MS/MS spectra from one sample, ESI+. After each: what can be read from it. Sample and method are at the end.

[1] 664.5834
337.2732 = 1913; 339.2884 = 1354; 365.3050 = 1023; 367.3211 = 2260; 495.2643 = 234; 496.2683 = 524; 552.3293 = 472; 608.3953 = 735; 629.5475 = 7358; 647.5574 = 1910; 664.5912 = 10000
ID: Level 3: DG 38:3 | C41H74O5 | [M+NH4]+. Retention time: 489 s.
Peak assignments: 664.5912 = C41H78NO5+ precursor | 629.5475 = C41H73O4+ (loss of H2O + NH3) | 367.3211 = C23H43O3+ | 365.3050 = C23H41O3+ | 339.2884 = C21H39O3+ | 337.2732 = C21H37O3+

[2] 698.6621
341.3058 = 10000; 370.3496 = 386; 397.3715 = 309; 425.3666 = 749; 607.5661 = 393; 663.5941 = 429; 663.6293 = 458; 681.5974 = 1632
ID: Fragments are those of a diacylglycerol. Mass fits DG 40:0, C43H84O5, as [M+NH4]+. Retention time: 556 s.
Peak assignments: 663.6293 = C43H83O4+ (loss of H2O + NH3) | 341.3058 = C21H41O3+

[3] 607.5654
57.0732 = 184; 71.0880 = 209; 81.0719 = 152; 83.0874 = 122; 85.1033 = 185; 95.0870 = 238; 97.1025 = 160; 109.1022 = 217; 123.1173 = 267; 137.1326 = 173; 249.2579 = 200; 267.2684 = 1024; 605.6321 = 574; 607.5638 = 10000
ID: Composition C39H75O4+; not identified further. Likely class: Glycerolipids. Retention time: 530 s.
Peak assignments: 607.5638 = C39H75O4+ precursor | 267.2684 = C18H35O+ | 249.2579 = C18H33+ | 137.1326 = C10H17+ | 123.1173 = C9H15+ | 109.1022 = C8H13+ | 97.1025 = C7H13+

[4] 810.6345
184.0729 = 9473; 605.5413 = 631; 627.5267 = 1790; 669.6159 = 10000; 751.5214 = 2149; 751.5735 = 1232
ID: Level 4: C47H89NO7P+. Retention time: 500 s.
Peak assignments: 669.6159 = C45H81O3+ (loss of C2H8NO4P) | 627.5267 = C40H69NO4+• | 184.0729 = C5H15NO4P+

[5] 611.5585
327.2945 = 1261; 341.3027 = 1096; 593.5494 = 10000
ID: Ion formula probably C38H75O5+. Retention time: 514 s.
Peak assignments: 593.5494 = C38H73O4+ (loss of H2O)

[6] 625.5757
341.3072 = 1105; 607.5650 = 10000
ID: Ion formula probably C39H77O5+. Retention time: 551 s.
Peak assignments: 607.5650 = C39H75O4+ (loss of H2O) | 341.3072 = C21H41O3+

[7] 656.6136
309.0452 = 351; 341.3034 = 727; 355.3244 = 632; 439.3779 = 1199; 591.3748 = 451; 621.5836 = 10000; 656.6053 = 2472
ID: Ion formula probably C40H82NO5+. Retention time: 546 s.
Peak assignments: 621.5836 = C40H77O4+ (loss of H2O + NH3) | 341.3034 = C21H41O3+

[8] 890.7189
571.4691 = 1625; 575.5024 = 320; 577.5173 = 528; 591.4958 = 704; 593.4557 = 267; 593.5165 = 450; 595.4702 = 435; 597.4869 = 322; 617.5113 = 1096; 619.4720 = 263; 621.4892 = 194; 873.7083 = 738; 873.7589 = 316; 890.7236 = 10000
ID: Lipid: TG 54:9 (C57H92O6, [M+NH4]+). Retention time: 570 s.
Peak assignments: 890.7236 = C57H96NO6+ precursor | 621.4892 = C41H65O4+ | 619.4720 = C41H63O4+ | 617.5113 = C39H69O5+ | 597.4869 = C39H65O4+ | 595.4702 = C39H63O4+ | 593.5165 = C37H69O5+ | 593.4557 = C39H61O4+ | 591.4958 = C37H67O5+ | 577.5173 = C37H69O4+ | 575.5024 = C37H67O4+ | 571.4691 = C37H63O4+

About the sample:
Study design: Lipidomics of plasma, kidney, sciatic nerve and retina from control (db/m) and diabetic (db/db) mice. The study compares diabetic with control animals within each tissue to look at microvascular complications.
Sample metadata: run type: pooled QC
Dataset: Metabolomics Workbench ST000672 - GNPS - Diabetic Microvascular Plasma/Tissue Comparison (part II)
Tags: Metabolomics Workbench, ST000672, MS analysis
